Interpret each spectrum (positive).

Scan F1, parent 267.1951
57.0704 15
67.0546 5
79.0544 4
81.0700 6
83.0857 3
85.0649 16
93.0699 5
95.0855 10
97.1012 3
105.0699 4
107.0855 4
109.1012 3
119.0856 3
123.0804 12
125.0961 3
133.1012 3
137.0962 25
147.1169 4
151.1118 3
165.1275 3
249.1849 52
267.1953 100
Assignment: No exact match. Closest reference: FA 18:2;O3 ([M+H-2H2O]+ 293.2111), shifted by -26.0157 (-C2H2). That gives C16H27O3+. The link is tentative. Retention 4.2 min.
Fragment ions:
- 267.1953 C16H27O3+ (precursor)
- 249.1849 C16H25O2+ (H2O lost)
- 151.1118 C10H15O+
- 147.1169 C11H15+
- 137.0962 C9H13O+
- 133.1012 C10H13+
- 125.0961 C8H13O+
- 123.0804 C8H11O+
- 119.0856 C9H11+
- 109.1012 C8H13+
- 107.0855 C8H11+
- 105.0699 C8H9+
- 97.1012 C7H13+
- 95.0855 C7H11+
- 93.0699 C7H9+
- 83.0857 C6H11+
- 81.0700 C6H9+
- 79.0544 C6H7+
- 67.0546 C5H7+
- 57.0704 C4H9+

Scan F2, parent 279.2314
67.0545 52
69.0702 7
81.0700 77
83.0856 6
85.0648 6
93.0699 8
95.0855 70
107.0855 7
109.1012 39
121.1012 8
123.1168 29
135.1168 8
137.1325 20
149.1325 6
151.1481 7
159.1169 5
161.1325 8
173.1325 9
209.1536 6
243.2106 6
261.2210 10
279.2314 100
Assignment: Ion formula C18H31O2+; adduct and structure open. Likely class: Fatty Acyls. Confidence 1.00. Retention 4.3 min.
Fragment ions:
- 279.2314 C18H31O2+ (precursor)
- 261.2210 C18H29O+ (H2O lost)
- 243.2106 C18H27+ (2 H2O lost)
- 209.1536 C13H21O2+ (C5H10 lost)
- 161.1325 C12H17+
- 151.1481 C11H19+
- 149.1325 C11H17+
- 137.1325 C10H17+
- 135.1168 C10H15+
- 123.1168 C9H15+
- 121.1012 C9H13+
- 109.1012 C8H13+
- 107.0855 C8H11+
- 95.0855 C7H11+
- 93.0699 C7H9+
- 85.0648 C5H9O+
- 83.0856 C6H11+
- 81.0700 C6H9+
- 69.0702 C5H9+
- 67.0545 C5H7+

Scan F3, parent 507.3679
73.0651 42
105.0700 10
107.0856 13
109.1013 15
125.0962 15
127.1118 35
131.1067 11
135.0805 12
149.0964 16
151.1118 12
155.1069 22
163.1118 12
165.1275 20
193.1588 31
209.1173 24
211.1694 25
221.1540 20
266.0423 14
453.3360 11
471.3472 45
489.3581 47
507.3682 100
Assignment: Ion formula probably C30H51O6+. Confidence 0.89. Retention 4.4 min.
Fragment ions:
- 507.3682 C30H51O6+ (precursor)
- 489.3581 C30H49O5+ (H2O lost)
- 471.3472 C30H47O4+ (2 H2O lost)
- 453.3360 C30H45O3+ (3 H2O lost)
- 221.1540 C14H21O2+
- 211.1694 C13H23O2+
- 209.1173 C12H17O3+
- 193.1588 C13H21O+
- 165.1275 C11H17O+
- 163.1118 C11H15O+
- 155.1069 C9H15O2+
- 151.1118 C10H15O+
- 149.0964 C10H13O+
- 135.0805 C9H11O+
- 131.1067 C7H15O2+
- 127.1118 C8H15O+
- 125.0962 C8H13O+
- 109.1013 C8H13+
- 107.0856 C8H11+
- 105.0700 C8H9+
- 73.0651 C4H9O+

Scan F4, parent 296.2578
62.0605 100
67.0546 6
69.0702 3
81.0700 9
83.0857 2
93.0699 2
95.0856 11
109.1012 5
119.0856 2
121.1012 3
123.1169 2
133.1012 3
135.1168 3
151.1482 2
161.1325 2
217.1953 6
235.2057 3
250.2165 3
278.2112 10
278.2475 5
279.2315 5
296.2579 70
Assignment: Lipid: NAE 16:2 (C18H33NO2, [M+H]+). Retention 4.4 min.
Fragment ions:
- 296.2579 C18H34NO2+ (precursor)
- 279.2315 C18H31O2+ (NH3 lost)
- 278.2475 C18H32NO+ (H2O lost)
- 217.1953 C16H25+ (C2H9NO2 lost)
- 109.1012 C8H13+
- 95.0856 C7H11+
- 81.0700 C6H9+
- 67.0546 C5H7+
- 62.0605 C2H8NO+

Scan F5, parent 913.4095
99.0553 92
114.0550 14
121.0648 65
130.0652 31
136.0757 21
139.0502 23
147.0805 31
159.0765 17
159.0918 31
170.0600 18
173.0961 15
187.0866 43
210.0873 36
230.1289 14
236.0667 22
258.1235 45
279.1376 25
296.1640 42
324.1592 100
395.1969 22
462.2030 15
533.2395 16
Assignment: C46H57N8O12+; most likely C46H56N8O12 as [M+H]+. No structure assigned. Confidence 0.97. Retention 4.4 min.
Fragment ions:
- 324.1592 C20H22NO3+
- 296.1640 C19H22NO2+
- 279.1376 C19H19O2+
- 258.1235 C14H16N3O2+
- 236.0667 C10H10N3O4+
- 230.1289 C13H16N3O+
- 210.0873 C9H12N3O3+
- 187.0866 C11H11N2O+
- 173.0961 C12H13O+
- 170.0600 C11H8NO+
- 159.0918 C10H11N2+
- 159.0765 C6H11N2O3+
- 147.0805 C10H11O+
- 139.0502 C6H7N2O2+
- 136.0757 C8H10NO+
- 130.0652 C9H8N+
- 121.0648 C8H9O+
- 114.0550 C5H8NO2+
- 99.0553 C4H7N2O+

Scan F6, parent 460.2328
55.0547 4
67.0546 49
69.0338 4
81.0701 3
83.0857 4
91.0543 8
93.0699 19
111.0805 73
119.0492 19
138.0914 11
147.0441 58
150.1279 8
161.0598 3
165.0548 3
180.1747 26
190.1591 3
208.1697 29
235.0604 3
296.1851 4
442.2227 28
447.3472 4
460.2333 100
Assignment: Level 4: C25H34NO7+. Retention 4.5 min.
Fragment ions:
- 460.2333 C25H34NO7+ (precursor)
- 442.2227 C25H32NO6+ (H2O lost)
- 296.1851 C16H26NO4+
- 235.0604 C12H11O5+
- 208.1697 C13H22NO+
- 190.1591 C13H20N+
- 180.1747 C12H22N+
- 150.1279 C10H16N+
- 147.0441 C9H7O2+
- 138.0914 C8H12NO+
- 119.0492 C8H7O+
- 111.0805 C7H11O+
- 93.0699 C7H9+
- 91.0543 C7H7+
- 83.0857 C6H11+
- 81.0701 C6H9+
- 69.0338 C4H5O+
- 67.0546 C5H7+
- 55.0547 C4H7+

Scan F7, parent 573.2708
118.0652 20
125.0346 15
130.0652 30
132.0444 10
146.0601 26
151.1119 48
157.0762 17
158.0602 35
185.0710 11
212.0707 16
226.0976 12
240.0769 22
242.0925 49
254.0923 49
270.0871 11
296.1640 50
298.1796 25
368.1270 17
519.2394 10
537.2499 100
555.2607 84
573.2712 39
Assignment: C32H37N4O6+; most likely C32H36N4O6 as [M+H]+. No structure assigned. Confidence 0.97. Retention 4.5 min.
Fragment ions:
- 573.2712 C32H37N4O6+ (precursor)
- 555.2607 C32H35N4O5+ (H2O lost)
- 537.2499 C32H33N4O4+ (2 H2O lost)
- 519.2394 C32H31N4O3+ (3 H2O lost)
- 298.1796 C19H24NO2+
- 296.1640 C19H22NO2+
- 270.0871 C14H12N3O3+
- 254.0923 C14H12N3O2+
- 242.0925 C13H12N3O2+
- 240.0769 C13H10N3O2+
- 226.0976 C13H12N3O+
- 212.0707 C13H10NO2+
- 185.0710 C11H9N2O+
- 158.0602 C10H8NO+
- 157.0762 C10H9N2+
- 151.1119 C10H15O+
- 146.0601 C9H8NO+
- 132.0444 C8H6NO+
- 130.0652 C9H8N+
- 125.0346 C5H5N2O2+
- 118.0652 C8H8N+

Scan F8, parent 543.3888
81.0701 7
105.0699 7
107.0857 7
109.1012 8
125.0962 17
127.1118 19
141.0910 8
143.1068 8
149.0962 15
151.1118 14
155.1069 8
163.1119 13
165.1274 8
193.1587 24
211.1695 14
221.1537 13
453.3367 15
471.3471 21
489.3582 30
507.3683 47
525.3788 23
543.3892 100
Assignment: Ion formula probably C30H55O8+. Confidence 0.88. Retention 4.5 min.
Fragment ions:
- 543.3892 C30H55O8+ (precursor)
- 525.3788 C30H53O7+ (H2O lost)
- 507.3683 C30H51O6+ (2 H2O lost)
- 489.3582 C30H49O5+ (3 H2O lost)
- 471.3471 C30H47O4+ (H8O4 lost)
- 453.3367 C30H45O3+ (H10O5 lost)
- 221.1537 C14H21O2+
- 211.1695 C13H23O2+
- 193.1587 C13H21O+
- 165.1274 C11H17O+
- 163.1119 C11H15O+
- 155.1069 C9H15O2+
- 151.1118 C10H15O+
- 149.0962 C10H13O+
- 143.1068 C8H15O2+
- 141.0910 C8H13O2+
- 127.1118 C8H15O+
- 125.0962 C8H13O+
- 109.1012 C8H13+
- 107.0857 C8H11+
- 105.0699 C8H9+
- 81.0701 C6H9+

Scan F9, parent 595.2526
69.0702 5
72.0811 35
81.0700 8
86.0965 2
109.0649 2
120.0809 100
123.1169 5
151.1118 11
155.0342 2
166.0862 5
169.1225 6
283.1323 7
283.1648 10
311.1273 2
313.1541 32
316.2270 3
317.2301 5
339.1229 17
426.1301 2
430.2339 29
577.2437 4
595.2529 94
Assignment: C32H36N4NaO6+; most likely C32H36N4O6 as [M+Na]+. No structure assigned. Another ion of the same compound would help confirm this. Confidence 0.90. Retention 4.5 min.
Fragment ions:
- 595.2529 C32H36N4NaO6+ (precursor)
- 577.2437 C32H34N4NaO5+ (H2O lost)
- 313.1541 C18H21N2O3+
- 283.1648 C14H23N2O4+
- 283.1323 C18H19O3+
- 169.1225 C10H17O2+
- 166.0862 C9H12NO2+
- 151.1118 C10H15O+
- 123.1169 C9H15+
- 120.0809 C8H10N+
- 81.0700 C6H9+
- 72.0811 C4H10N+
- 69.0702 C5H9+

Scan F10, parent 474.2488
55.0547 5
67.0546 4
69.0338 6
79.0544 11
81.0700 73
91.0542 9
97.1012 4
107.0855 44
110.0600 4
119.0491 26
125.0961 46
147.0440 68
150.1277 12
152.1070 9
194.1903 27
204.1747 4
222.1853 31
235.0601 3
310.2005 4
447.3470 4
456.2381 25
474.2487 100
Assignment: Ion formula probably C26H36NO7+. Confidence 0.74. Retention 4.8 min.
Fragment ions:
- 474.2487 C26H36NO7+ (precursor)
- 456.2381 C26H34NO6+ (H2O lost)
- 310.2005 C17H28NO4+
- 235.0601 C12H11O5+
- 222.1853 C14H24NO+
- 204.1747 C14H22N+
- 194.1903 C13H24N+
- 152.1070 C9H14NO+
- 150.1277 C10H16N+
- 147.0440 C9H7O2+
- 125.0961 C8H13O+
- 119.0491 C8H7O+
- 110.0600 C6H8NO+
- 107.0855 C8H11+
- 97.1012 C7H13+
- 91.0542 C7H7+
- 81.0700 C6H9+
- 79.0544 C6H7+
- 69.0338 C4H5O+
- 67.0546 C5H7+
- 55.0547 C4H7+

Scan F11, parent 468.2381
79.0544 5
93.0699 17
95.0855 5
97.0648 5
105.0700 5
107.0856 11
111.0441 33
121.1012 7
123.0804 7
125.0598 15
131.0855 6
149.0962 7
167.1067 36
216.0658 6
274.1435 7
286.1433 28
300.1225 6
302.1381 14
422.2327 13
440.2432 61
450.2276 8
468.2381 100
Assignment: Ion formula C27H34NO6+; adduct and structure open. Confidence 0.99. Retention 4.8 min.
Fragment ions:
- 468.2381 C27H34NO6+ (precursor)
- 450.2276 C27H32NO5+ (H2O lost)
- 440.2432 C26H34NO5+ (CO lost)
- 422.2327 C26H32NO4+ (CH2O2 lost)
- 302.1381 C17H20NO4+
- 300.1225 C17H18NO4+
- 286.1433 C17H20NO3+
- 274.1435 C16H20NO3+
- 216.0658 C12H10NO3+
- 167.1067 C10H15O2+
- 149.0962 C10H13O+
- 131.0855 C10H11+
- 125.0598 C7H9O2+
- 123.0804 C8H11O+
- 121.1012 C9H13+
- 111.0441 C6H7O2+
- 107.0856 C8H11+
- 105.0700 C8H9+
- 97.0648 C6H9O+
- 95.0855 C7H11+
- 93.0699 C7H9+
- 79.0544 C6H7+

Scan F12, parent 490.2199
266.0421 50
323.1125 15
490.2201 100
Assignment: Ion formula C27H33NNaO6+; adduct and structure open. Another ion of the same compound would help confirm this. Confidence 0.97. Retention 4.8 min.
Fragment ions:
- 490.2201 C27H33NNaO6+ (precursor)
- 323.1125 C17H18NNaO4+•
- 266.0421 C13H9NNaO4+

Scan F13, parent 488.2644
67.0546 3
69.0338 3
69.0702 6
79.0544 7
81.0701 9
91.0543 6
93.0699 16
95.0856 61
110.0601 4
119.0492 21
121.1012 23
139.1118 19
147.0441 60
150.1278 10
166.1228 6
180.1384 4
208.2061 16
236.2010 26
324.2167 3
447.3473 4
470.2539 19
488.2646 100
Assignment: Ion formula C27H38NO7+; adduct and structure open. Confidence 0.98. Retention 5.0 min.
Fragment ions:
- 488.2646 C27H38NO7+ (precursor)
- 470.2539 C27H36NO6+ (H2O lost)
- 324.2167 C18H30NO4+
- 236.2010 C15H26NO+
- 208.2061 C14H26N+
- 180.1384 C11H18NO+
- 166.1228 C10H16NO+
- 150.1278 C10H16N+
- 147.0441 C9H7O2+
- 139.1118 C9H15O+
- 121.1012 C9H13+
- 119.0492 C8H7O+
- 110.0601 C6H8NO+
- 95.0856 C7H11+
- 93.0699 C7H9+
- 91.0543 C7H7+
- 81.0701 C6H9+
- 79.0544 C6H7+
- 69.0702 C5H9+
- 69.0338 C4H5O+
- 67.0546 C5H7+

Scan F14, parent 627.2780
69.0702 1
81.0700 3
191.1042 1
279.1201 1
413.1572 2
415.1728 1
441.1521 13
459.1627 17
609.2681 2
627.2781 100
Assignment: C32H44NaO11+; most likely C32H44O11 as [M+Na]+. No structure assigned. Confidence 0.98. Retention 5.1 min.
Fragment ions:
- 627.2781 C32H44NaO11+ (precursor)
- 609.2681 C32H42NaO10+ (H2O lost)
- 441.1521 C22H26NaO8+
- 415.1728 C21H28NaO7+
- 413.1572 C21H26NaO7+
- 279.1201 C13H20NaO5+
- 191.1042 C10H16NaO2+
- 81.0700 C6H9+
- 69.0702 C5H9+

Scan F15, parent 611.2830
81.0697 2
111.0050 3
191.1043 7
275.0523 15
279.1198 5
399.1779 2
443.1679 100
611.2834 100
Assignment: C32H44NaO10+; most likely C32H44O10 as [M+Na]+. No structure assigned. Confidence 0.92. Retention 5.1 min.
Fragment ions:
- 611.2834 C32H44NaO10+ (precursor)
- 279.1198 C13H20NaO5+
- 275.0523 C12H12NaO6+
- 191.1043 C10H16NaO2+

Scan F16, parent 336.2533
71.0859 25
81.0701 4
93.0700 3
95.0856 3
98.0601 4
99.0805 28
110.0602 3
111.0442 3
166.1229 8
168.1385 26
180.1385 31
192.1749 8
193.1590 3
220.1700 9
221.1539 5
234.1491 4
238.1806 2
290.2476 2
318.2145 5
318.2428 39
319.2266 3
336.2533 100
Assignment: C20H34NO3+; most likely C20H33NO3 as [M+H]+. No structure assigned. Confidence 0.80. Retention 5.3 min.
Fragment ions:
- 336.2533 C20H34NO3+ (precursor)
- 319.2266 C20H31O3+ (NH3 lost)
- 318.2428 C20H32NO2+ (H2O lost)
- 290.2476 C19H32NO+ (CH2O2 lost)
- 238.1806 C14H24NO2+ (C6H10O lost)
- 234.1491 C14H20NO2+
- 221.1539 C14H21O2+
- 220.1700 C14H22NO+
- 193.1590 C13H21O+
- 192.1749 C13H22N+
- 180.1385 C11H18NO+
- 168.1385 C10H18NO+
- 166.1229 C10H16NO+
- 111.0442 C6H7O2+
- 110.0602 C6H8NO+
- 99.0805 C6H11O+
- 98.0601 C5H8NO+
- 95.0856 C7H11+
- 93.0700 C7H9+
- 81.0701 C6H9+
- 71.0859 C5H11+

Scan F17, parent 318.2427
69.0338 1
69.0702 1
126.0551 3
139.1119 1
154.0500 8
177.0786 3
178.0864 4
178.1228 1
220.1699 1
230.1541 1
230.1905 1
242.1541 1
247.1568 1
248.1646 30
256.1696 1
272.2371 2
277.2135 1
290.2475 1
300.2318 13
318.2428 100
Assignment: C20H32NO2+; most likely C20H31NO2 as [M+H]+. No structure assigned. Confidence 0.80. Retention 5.4 min.
Fragment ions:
- 318.2428 C20H32NO2+ (precursor)
- 300.2318 C20H30NO+ (H2O lost)
- 272.2371 C19H30N+ (CH2O2 lost)
- 248.1646 C15H22NO2+ (C5H10 lost)
- 178.0864 C10H12NO2+
- 177.0786 C10H11NO2+•
- 126.0551 C6H8NO2+

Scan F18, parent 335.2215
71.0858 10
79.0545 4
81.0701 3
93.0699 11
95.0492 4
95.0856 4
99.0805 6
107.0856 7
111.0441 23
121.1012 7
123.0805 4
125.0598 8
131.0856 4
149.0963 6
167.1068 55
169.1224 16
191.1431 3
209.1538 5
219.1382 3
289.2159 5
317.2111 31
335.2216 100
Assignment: Ion formula C20H31O4+; adduct and structure open. Confidence 0.99. Retention 5.4 min.
Fragment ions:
- 335.2216 C20H31O4+ (precursor)
- 317.2111 C20H29O3+ (H2O lost)
- 289.2159 C19H29O2+ (CH2O2 lost)
- 219.1382 C14H19O2+
- 209.1538 C13H21O2+
- 191.1431 C13H19O+
- 169.1224 C10H17O2+
- 167.1068 C10H15O2+
- 149.0963 C10H13O+
- 131.0856 C10H11+
- 125.0598 C7H9O2+
- 123.0805 C8H11O+
- 121.1012 C9H13+
- 111.0441 C6H7O2+
- 107.0856 C8H11+
- 99.0805 C6H11O+
- 95.0856 C7H11+
- 95.0492 C6H7O+
- 93.0699 C7H9+
- 81.0701 C6H9+
- 79.0545 C6H7+
- 71.0858 C5H11+

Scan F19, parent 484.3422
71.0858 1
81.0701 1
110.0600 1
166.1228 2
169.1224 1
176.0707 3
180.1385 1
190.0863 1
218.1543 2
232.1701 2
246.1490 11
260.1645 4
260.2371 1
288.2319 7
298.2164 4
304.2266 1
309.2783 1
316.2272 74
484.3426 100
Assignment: C30H46NO4+; most likely C30H45NO4 as [M+H]+. No structure assigned. Confidence 0.71. Retention 5.5 min.
Fragment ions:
- 484.3426 C30H46NO4+ (precursor)
- 316.2272 C20H30NO2+
- 298.2164 C20H28NO+
- 288.2319 C19H30NO+
- 260.1645 C16H22NO2+
- 246.1490 C15H20NO2+
- 176.0707 C10H10NO2+

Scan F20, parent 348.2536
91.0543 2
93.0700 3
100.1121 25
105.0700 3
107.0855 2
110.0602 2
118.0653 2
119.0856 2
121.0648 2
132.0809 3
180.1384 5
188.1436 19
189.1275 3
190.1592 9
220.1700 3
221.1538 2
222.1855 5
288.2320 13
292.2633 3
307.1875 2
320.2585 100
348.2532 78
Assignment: Ion formula C21H34NO3+; adduct and structure open. Confidence 0.98. Retention 5.5 min.
Fragment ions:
- 348.2532 C21H34NO3+ (precursor)
- 320.2585 C20H34NO2+ (CO lost)
- 288.2320 C19H30NO+ (C2H4O2 lost)
- 222.1855 C14H24NO+
- 190.1592 C13H20N+
- 188.1436 C13H18N+
- 180.1384 C11H18NO+
- 100.1121 C6H14N+

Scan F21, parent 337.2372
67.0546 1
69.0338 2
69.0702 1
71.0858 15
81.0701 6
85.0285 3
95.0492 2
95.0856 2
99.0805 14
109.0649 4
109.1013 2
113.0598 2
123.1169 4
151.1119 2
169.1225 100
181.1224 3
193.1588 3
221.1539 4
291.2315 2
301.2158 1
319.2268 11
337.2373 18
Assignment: Ion formula C20H33O4+; adduct and structure open. Confidence 1.00. Retention 5.5 min.
Fragment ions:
- 337.2373 C20H33O4+ (precursor)
- 319.2268 C20H31O3+ (H2O lost)
- 169.1225 C10H17O2+
- 123.1169 C9H15+
- 99.0805 C6H11O+
- 81.0701 C6H9+
- 71.0858 C5H11+

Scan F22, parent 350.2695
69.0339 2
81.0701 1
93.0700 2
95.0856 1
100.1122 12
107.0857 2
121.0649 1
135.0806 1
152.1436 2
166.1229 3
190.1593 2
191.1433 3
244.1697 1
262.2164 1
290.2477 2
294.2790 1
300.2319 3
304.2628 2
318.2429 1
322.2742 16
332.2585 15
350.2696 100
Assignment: C21H36NO3+; most likely C21H35NO3 as [M+H]+. No structure assigned. Confidence 0.71. Retention 5.5 min.
Fragment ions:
- 350.2696 C21H36NO3+ (precursor)
- 332.2585 C21H34NO2+ (H2O lost)
- 322.2742 C20H36NO2+ (CO lost)
- 318.2429 C20H32NO2+ (CH4O lost)
- 304.2628 C20H34NO+ (CH2O2 lost)
- 300.2319 C20H30NO+ (CH6O2 lost)
- 294.2790 C19H36NO+ (C2O2 lost)
- 290.2477 C19H32NO+ (C2H4O2 lost)
- 262.2164 C17H28NO+ (C4H8O2 lost)
- 191.1433 C13H19O+
- 190.1593 C13H20N+
- 166.1229 C10H16NO+
- 152.1436 C10H18N+
- 135.0806 C9H11O+
- 121.0649 C8H9O+
- 107.0857 C8H11+
- 100.1122 C6H14N+
- 95.0856 C7H11+
- 93.0700 C7H9+
- 81.0701 C6H9+
- 69.0339 C4H5O+

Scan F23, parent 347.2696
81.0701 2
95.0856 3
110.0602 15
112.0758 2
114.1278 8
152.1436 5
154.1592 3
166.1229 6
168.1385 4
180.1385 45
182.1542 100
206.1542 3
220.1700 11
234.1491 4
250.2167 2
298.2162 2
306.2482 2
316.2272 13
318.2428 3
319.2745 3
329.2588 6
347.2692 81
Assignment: C21H35N2O2+; most likely C21H34N2O2 as [M+H]+. No structure assigned. Confidence 0.78. Retention 5.6 min.
Fragment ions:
- 347.2692 C21H35N2O2+ (precursor)
- 329.2588 C21H33N2O+ (H2O lost)
- 316.2272 C20H30NO2+ (CH5N lost)
- 220.1700 C14H22NO+
- 182.1542 C11H20NO+
- 180.1385 C11H18NO+
- 166.1229 C10H16NO+
- 152.1436 C10H18N+
- 114.1278 C7H16N+
- 110.0602 C6H8NO+

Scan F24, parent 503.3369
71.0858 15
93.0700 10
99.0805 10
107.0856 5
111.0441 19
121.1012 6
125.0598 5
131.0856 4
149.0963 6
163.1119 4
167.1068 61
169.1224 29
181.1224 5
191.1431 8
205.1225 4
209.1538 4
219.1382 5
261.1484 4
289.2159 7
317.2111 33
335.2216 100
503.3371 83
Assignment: C30H47O6+; most likely C30H46O6 as [M+H]+. No structure assigned. Confidence 0.82. Retention 5.7 min.
Fragment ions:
- 503.3371 C30H47O6+ (precursor)
- 335.2216 C20H31O4+
- 317.2111 C20H29O3+
- 289.2159 C19H29O2+
- 261.1484 C16H21O3+
- 219.1382 C14H19O2+
- 209.1538 C13H21O2+
- 205.1225 C13H17O2+
- 191.1431 C13H19O+
- 181.1224 C11H17O2+
- 169.1224 C10H17O2+
- 167.1068 C10H15O2+
- 163.1119 C11H15O+
- 149.0963 C10H13O+
- 131.0856 C10H11+
- 125.0598 C7H9O2+
- 121.1012 C9H13+
- 111.0441 C6H7O2+
- 107.0856 C8H11+
- 99.0805 C6H11O+
- 93.0700 C7H9+
- 71.0858 C5H11+

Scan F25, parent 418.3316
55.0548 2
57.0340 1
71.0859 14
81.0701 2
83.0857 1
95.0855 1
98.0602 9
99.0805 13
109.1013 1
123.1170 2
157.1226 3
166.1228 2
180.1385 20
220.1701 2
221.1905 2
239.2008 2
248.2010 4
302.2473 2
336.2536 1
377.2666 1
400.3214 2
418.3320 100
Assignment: Ion formula C26H44NO3+; adduct and structure open. Confidence 0.98. Retention 5.8 min.
Fragment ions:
- 418.3320 C26H44NO3+ (precursor)
- 400.3214 C26H42NO2+ (H2O lost)
- 336.2536 C20H34NO3+ (C6H10 lost)
- 302.2473 C20H32NO+
- 248.2010 C16H26NO+
- 239.2008 C15H27O2+
- 221.1905 C15H25O+
- 220.1701 C14H22NO+
- 180.1385 C11H18NO+
- 166.1228 C10H16NO+
- 157.1226 C9H17O2+
- 123.1170 C9H15+
- 109.1013 C8H13+
- 99.0805 C6H11O+
- 98.0602 C5H8NO+
- 95.0855 C7H11+
- 83.0857 C6H11+
- 81.0701 C6H9+
- 71.0859 C5H11+
- 57.0340 C3H5O+
- 55.0548 C4H7+

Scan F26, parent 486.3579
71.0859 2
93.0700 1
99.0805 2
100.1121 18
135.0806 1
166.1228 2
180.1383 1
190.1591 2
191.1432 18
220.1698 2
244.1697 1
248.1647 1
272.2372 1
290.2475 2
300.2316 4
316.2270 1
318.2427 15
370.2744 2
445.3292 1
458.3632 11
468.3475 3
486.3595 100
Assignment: Ion formula C30H48NO4+; adduct and structure open. Confidence 0.95. Retention 5.8 min.
Fragment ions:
- 486.3595 C30H48NO4+ (precursor)
- 468.3475 C30H46NO3+ (H2O lost)
- 458.3632 C29H48NO3+ (CO lost)
- 445.3292 C28H45O4+ (C2H3N lost)
- 370.2744 C24H36NO2+
- 318.2427 C20H32NO2+
- 316.2270 C20H30NO2+
- 300.2316 C20H30NO+
- 290.2475 C19H32NO+
- 272.2372 C19H30N+
- 248.1647 C15H22NO2+
- 244.1697 C16H22NO+
- 220.1698 C14H22NO+
- 191.1432 C13H19O+
- 190.1591 C13H20N+
- 180.1383 C11H18NO+
- 166.1228 C10H16NO+
- 135.0806 C9H11O+
- 100.1121 C6H14N+
- 99.0805 C6H11O+
- 93.0700 C7H9+
- 71.0859 C5H11+

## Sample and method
Sample origin: Methylobacter tundripaludum
Mass spectrometer: Q-Exactive
Preparation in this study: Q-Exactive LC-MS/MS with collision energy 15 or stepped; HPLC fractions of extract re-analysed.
Method: stepped collision energy
Data set: Methylobacter Natural Product Discovery
